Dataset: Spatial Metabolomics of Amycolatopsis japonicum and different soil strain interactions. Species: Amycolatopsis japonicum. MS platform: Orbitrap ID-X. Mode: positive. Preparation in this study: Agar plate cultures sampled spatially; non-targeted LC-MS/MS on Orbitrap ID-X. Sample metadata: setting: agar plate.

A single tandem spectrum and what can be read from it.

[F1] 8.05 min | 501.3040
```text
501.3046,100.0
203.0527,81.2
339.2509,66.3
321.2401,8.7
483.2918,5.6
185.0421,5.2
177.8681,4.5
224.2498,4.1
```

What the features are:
F1 (501.3040): Likely formula C24H46O9 ([M+Na]+, ion C24H46NaO9+). Likely class: Fatty Acyls.
Ranked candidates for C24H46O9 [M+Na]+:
CC(C(=O)O)C(CCCCCCCCCCCC(C)(C)O)OC1OC(CO)C(O)C(O)C1O: 0.21
none of these: 0.79
